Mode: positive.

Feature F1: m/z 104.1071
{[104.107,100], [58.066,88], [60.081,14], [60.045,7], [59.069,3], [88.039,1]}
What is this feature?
Ion formula C5H14NO+; adduct and structure open. Class: Organonitrogen compounds. RT 38 s.
Peak formulas, by exact mass: 104.107: C5H14NO+ precursor; 60.081: C3H10N+ loss of C2H4O; 60.045: C2H6NO+ loss of C3H8; 58.066: C3H8N+ loss of C2H6O

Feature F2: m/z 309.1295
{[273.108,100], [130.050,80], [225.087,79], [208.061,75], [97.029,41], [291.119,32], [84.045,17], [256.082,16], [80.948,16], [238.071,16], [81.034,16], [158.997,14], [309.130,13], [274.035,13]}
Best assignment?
Likely formula C11H20N2O8 ([M+H]+, ion C11H21N2O8+). Class: Carboxylic acids and derivatives. RT 40 s.
Peak formulas, by exact mass: 309.130: C11H21N2O8+ precursor; 291.119: C11H19N2O7+ loss of H2O; 273.108: C11H17N2O6+ loss of 2 H2O; 256.082: C11H14NO6+ loss of 2 H2O + NH3; 238.071: C11H12NO5+ loss of H9NO3; 225.087: C10H13N2O4+ loss of CH8O4; 208.061: C10H10NO4+; 130.050: C5H8NO3+; 97.029: C5H5O2+; 84.045: C4H6NO+; 81.034: C5H5O+
Structure candidates for C11H20N2O8 [M+H]+, most likely first: NC(=O)CCC(NCC(=O)C(O)C(O)C(O)CO)C(=O)O: 45%; NC(=O)CCC(NC(C=O)C(O)C(O)C(O)CO)C(=O)O (in silico): 3%; none of these: 52%

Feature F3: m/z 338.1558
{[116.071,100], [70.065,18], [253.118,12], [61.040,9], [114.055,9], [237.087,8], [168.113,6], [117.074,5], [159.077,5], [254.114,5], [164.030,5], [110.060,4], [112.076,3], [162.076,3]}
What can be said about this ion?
Likely formula C12H23N3O8 ([M+H]+, ion C12H24N3O8+). RT 40 s.
Peak formulas, by exact mass: 254.114: C11H16N3O4+ loss of CH8O4; 237.087: C11H13N2O4+; 168.113: C8H14N3O+; 164.030: C3H6N3O5+; 159.077: C6H11N2O3+; 116.071: C5H10NO2+; 114.055: C5H8NO2+; 70.065: C4H8N+

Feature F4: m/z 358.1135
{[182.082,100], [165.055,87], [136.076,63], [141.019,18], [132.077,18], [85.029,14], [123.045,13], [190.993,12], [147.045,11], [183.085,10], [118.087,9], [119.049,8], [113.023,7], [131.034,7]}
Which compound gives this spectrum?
Likely formula C15H19NO9 ([M+H]+, ion C15H20NO9+). Class: Carboxylic acids and derivatives. RT 51 s.
Peak formulas, by exact mass: 182.082: C9H12NO3+; 165.055: C9H9O3+; 147.045: C9H7O2+; 141.019: C6H5O4+; 136.076: C8H10NO+; 131.034: C5H7O4+; 123.045: C7H7O2+; 119.049: C8H7O+; 118.087: C5H12NO2+; 113.023: C5H5O3+; 85.029: C4H5O2+
Structure candidates for C15H19NO9 [M+H]+, most likely first: NC(Cc1ccc(OC2OC(C(=O)O)C(O)C(O)C2O)cc1)C(=O)O (in silico): 7%; O=C(O)C(Cc1ccc(O)cc1)NC1OC(C(=O)O)C(O)C(O)C1O (in silico): 6%; none of these: 87%

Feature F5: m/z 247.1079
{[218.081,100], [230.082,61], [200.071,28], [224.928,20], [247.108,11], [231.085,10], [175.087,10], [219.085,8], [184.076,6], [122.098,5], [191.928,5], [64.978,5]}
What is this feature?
Likely formula C13H14N2O3 ([M+H]+, ion C13H15N2O3+). Class: Harmala alkaloids. RT 99 s.
Peak formulas, by exact mass: 247.108: C13H15N2O3+ precursor; 230.082: C13H12NO3+ loss of NH3; 218.081: C12H12NO3+ loss of CH3N; 200.071: C12H10NO2+ loss of CH5NO; 184.076: C12H10NO+ loss of CH5NO2; 175.087: C10H11N2O+ loss of C3H4O2
Structure candidates for C13H14N2O3 [M+H]+, most likely first: CC1(C(=O)O)NCCc2c1[nH]c1ccc(O)cc21: 41%; O=C(O)CC1NCCc2c1[nH]c1ccc(O)cc21 (in silico): 3%; none of these: 56%

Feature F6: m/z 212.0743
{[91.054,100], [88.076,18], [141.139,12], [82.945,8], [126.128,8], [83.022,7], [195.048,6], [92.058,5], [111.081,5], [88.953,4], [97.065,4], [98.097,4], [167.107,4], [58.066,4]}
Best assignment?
Likely formula C10H13NO2S ([M+H]+, ion C10H14NO2S+). RT 184 s.
Peak formulas, by exact mass: 195.048: C10H11O2S+ loss of NH3; 111.081: C7H11O+; 97.065: C6H9O+; 91.054: C7H7+; 88.076: C4H10NO+
Structure candidates for C10H13NO2S [M+H]+, most likely first: S-Benzyl-cysteine, NC(CSCc1ccccc1)C(=O)O: 39%; 2-(benzylamino)-3-sulfanylpropanoic acid, O=C(O)C(CS)NCc1ccccc1: 30%; none of these: 31%

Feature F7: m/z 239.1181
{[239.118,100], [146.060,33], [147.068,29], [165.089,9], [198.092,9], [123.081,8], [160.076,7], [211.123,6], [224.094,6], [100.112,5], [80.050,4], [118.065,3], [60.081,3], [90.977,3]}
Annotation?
Likely formula C15H14N2O ([M+H]+, ion C15H15N2O+). RT 250 s.
Peak formulas, by exact mass: 239.118: C15H15N2O+ precursor; 224.094: C14H12N2O+•; 211.123: C14H15N2+ loss of CO; 198.092: C13H12NO+ loss of C2H3N; 160.076: C10H10NO+ loss of C5H5N; 147.068: C9H9NO+•; 146.060: C9H8NO+ loss of C6H7N; 123.081: C8H11O+; 118.065: C8H8N+; 80.050: C5H6N+
Structure candidates for C15H14N2O [M+H]+, most likely first: 1-methyl-3-(pyridin-4-ylmethyl)-3H-indol-2-one, CN1C(=O)C(Cc2ccncc2)c2ccccc21: 10%; 1-methyl-3-(pyridin-3-ylmethyl)-3H-indol-2-one, CN1C(=O)C(Cc2cccnc2)c2ccccc21: 3%; none of these: 87%

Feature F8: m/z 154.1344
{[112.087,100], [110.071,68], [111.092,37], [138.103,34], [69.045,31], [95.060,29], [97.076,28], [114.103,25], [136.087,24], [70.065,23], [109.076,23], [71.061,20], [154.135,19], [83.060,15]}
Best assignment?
Likely formula C8H15N3 ([M+H]+, ion C8H16N3+). RT 525 s.
Peak formulas, by exact mass: 154.135: C8H16N3+ precursor; 138.103: C7H12N3+ loss of CH4; 114.103: C5H12N3+ loss of C3H4; 112.087: C5H10N3+ loss of C3H6; 111.092: C6H11N2+ loss of C2H5N; 110.071: C5H8N3+ loss of C3H8; 109.076: C6H9N2+ loss of C2H7N; 97.076: C5H9N2+ loss of C3H7N; 95.060: C5H7N2+ loss of C3H9N; 83.060: C4H7N2+ loss of C4H9N; 71.061: C3H7N2+ loss of C5H9N; 70.065: C4H8N+ loss of C4H8N2; 69.045: C3H5N2+ loss of C5H11N

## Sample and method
Organism or sample type: Rattus norvegicus
MS platform: Q Exactive
This injection: sex: female; time: baseline
Dataset: Nicotine Feeding Response Metabolomics
